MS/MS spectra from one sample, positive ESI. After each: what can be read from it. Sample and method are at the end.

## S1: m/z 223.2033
121.0998 | 17 = C9H13+;
123.1154 | 13 = C9H15+;
125.0946 | 56 = C8H13O+ loss of C7H14;
135.1152 | 16 = C10H15+ loss of C5H12O;
141.1257 | 53 = C9H17O+ loss of C6H10;
149.1306 | 7 = C11H17+ loss of C4H10O;
153.1255 | 14 = C10H17O+ loss of C5H10;
163.1461 | 5 = C12H19+ loss of C3H8O;
205.1926 | 11 = C15H25+ loss of H2O;
223.2029 | 100 = precursor
Annotation: Ion formula C15H27O+; adduct and structure open. Confidence 1.00. RT = 10.2 min

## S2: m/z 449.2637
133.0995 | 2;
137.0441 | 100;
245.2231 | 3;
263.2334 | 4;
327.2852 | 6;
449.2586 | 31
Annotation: No annotation. RT = 10.2 min

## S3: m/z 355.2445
167.1047 | 3;
193.1200 | 3;
207.1355 | 5 = C13H19O2+;
263.1974 | 19 = C17H27O2+ loss of C3H8O3;
273.1817 | 5 = C18H25O2+ loss of C2H10O3;
291.1920 | 100 = C18H27O3+ loss of C2H8O2;
323.2180 | 47 = C19H31O4+ loss of CH4O
Annotation: Likely formula C20H34O5 ([M+H]+, ion C20H35O5+). Confidence 0.90. RT = 10.1 min

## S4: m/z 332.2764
123.0790 | 28 = C8H11O+;
125.0946 | 29 = C8H13O+;
141.0893 | 16 = C8H13O2+;
153.0891 | 8 = C9H13O2+;
155.1048 | 26 = C9H15O2+;
187.1306 | 49 = C10H19O3+;
203.1252 | 43 = C10H19O4+;
233.1872 | 14 = C16H25O+ loss of C2H13NO3;
251.1975 | 100 = C16H27O2+ loss of C2H11NO2;
283.2234 | 53 = C17H31O3+ loss of CH7NO
Annotation: Likely formula C18H34O4 ([M+NH4]+, ion C18H38NO4+). Class: Fatty Acyls. Confidence 0.98. RT = 10.0 min

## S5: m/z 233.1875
121.0998 | 14 = C9H13+;
131.0839 | 11 = C10H11+;
133.0995 | 8 = C10H13+;
135.1152 | 14 = C10H15+ loss of C6H10O;
145.0994 | 13 = C11H13+ loss of C5H12O;
149.0943 | 14 = C10H13O+ loss of C6H12;
149.1307 | 9 = C11H17+ loss of C5H8O;
159.1148 | 13 = C12H15+ loss of C4H10O;
215.1768 | 30 = C16H23+ loss of H2O;
233.1871 | 100 = precursor
Annotation: Ion formula C16H25O+; adduct and structure open. Confidence 1.00. RT = 10.2 min

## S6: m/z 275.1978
131.0840 | 10 = C10H11+;
133.0996 | 16 = C10H13+;
145.0995 | 11 = C11H13+;
147.1151 | 12 = C11H15+;
149.0943 | 14 = C10H13O+;
159.1149 | 12 = C12H15+;
161.1305 | 8 = C12H17+;
173.1304 | 11 = C13H17+;
257.1868 | 15 = C18H25O+ loss of H2O;
275.1972 | 100 = precursor
Annotation: Ion formula C18H27O2+; adduct and structure open. Confidence 1.00. RT = 10.1 min

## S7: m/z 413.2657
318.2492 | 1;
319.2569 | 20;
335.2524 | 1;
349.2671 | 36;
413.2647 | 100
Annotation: No annotation. RT = 10.2 min

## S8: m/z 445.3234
120.0642 | 68 = C4H10NO3+;
130.0484 | 10 = C5H8NO3+;
159.0745 | 100 = C6H11N2O3+;
177.0849 | 6 = C6H13N2O4+;
201.0846 | 6 = C8H13N2O4+;
280.2602 | 10 = C18H34NO+;
298.2707 | 12 = C18H36NO2+;
326.2652 | 25 = C19H36NO3+;
409.3015 | 24 = C23H41N2O4+ loss of 2 H2O;
427.3119 | 98 = C23H43N2O5+ loss of H2O
Annotation: Likely formula C23H44N2O6 ([M+H]+, ion C23H45N2O6+). Class: Carboxylic acids and derivatives. Confidence 0.99. RT = 10.0 min

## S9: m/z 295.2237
133.0996 | 25 = C10H13+;
137.0945 | 32 = C9H13O+;
147.1151 | 29 = C11H15+;
151.1099 | 23 = C10H15O+;
165.1253 | 32 = C11H17O+;
179.1407 | 24 = C12H19O+;
217.1926 | 21 = C16H25+ loss of C2H6O3;
263.1974 | 100 = C17H27O2+ loss of CH4O;
277.2129 | 28 = C18H29O2+ loss of H2O;
295.2230 | 44 = precursor
Annotation: Ion formula C18H31O3+; adduct and structure open. Confidence 1.00. RT = 10.2 min

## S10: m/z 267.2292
121.0998 | 17 = C9H13+;
123.1155 | 16 = C9H15+;
133.0997 | 37 = C10H13+;
135.1153 | 25 = C10H15+;
137.1309 | 13 = C10H17+;
147.1151 | 34;
161.1306 | 29;
193.1927 | 18 = C14H25+ loss of C3H6O2;
217.1925 | 100 = C16H25+ loss of CH6O2;
235.2028 | 65 = C16H27O+ loss of CH4O
Annotation: Ion formula C17H31O2+; adduct and structure open. Class: Fatty Acyls. Confidence 1.00. RT = 10.0 min

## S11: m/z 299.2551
121.0998 | 12 = C9H13+;
123.1154 | 13 = C9H15+;
133.0997 | 21 = C10H13+;
135.1152 | 13 = C10H15+;
137.0945 | 12 = C9H13O+;
147.1151 | 14 = C11H15+;
217.1924 | 22 = C16H25+ loss of C2H10O3;
235.2028 | 13 = C16H27O+ loss of C2H8O2;
267.2285 | 16 = C17H31O2+ loss of CH4O;
299.2545 | 100 = precursor
Annotation: Ion formula C18H35O3+; adduct and structure open. Confidence 0.99. RT = 10.0 min

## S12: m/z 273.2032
121.0998 | 33 = C9H13+;
135.1153 | 25 = C10H15+;
177.1616 | 100 = C13H21+ loss of C2H8O4;
187.1458 | 38 = C14H19+ loss of CH10O4;
195.1720 | 62 = C13H23O+ loss of C2H6O3;
205.1562 | 11 = C14H21O+ loss of CH8O3;
223.1666 | 15 = C14H23O2+ loss of CH6O2;
227.1978 | 13 = C14H27O2+ loss of CH2O2;
259.1873 | 11 = C14H27O4+ loss of CH2;
273.2027 | 81 = precursor
Annotation: Ion formula C15H29O4+; adduct and structure open. Class: Fatty Acyls. Confidence 1.00. RT = 10.3 min

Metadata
Acquired on: Orbitrap Fusion
Preparation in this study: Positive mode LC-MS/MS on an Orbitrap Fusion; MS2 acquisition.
Study design: Interlaboratory comparison of LC-MS profiling of marine dissolved organic matter and algal extracts. Samples include algal extract alone, a marine DOM matrix, and mixtures of algal extract with the matrix at different proportions.
Method: positive mode, MS2, Orbitrap Fusion
Study: DOM Interlab-LCMS 2021 - lab20
Keywords: Marine DOM, algal extracts, interlab study
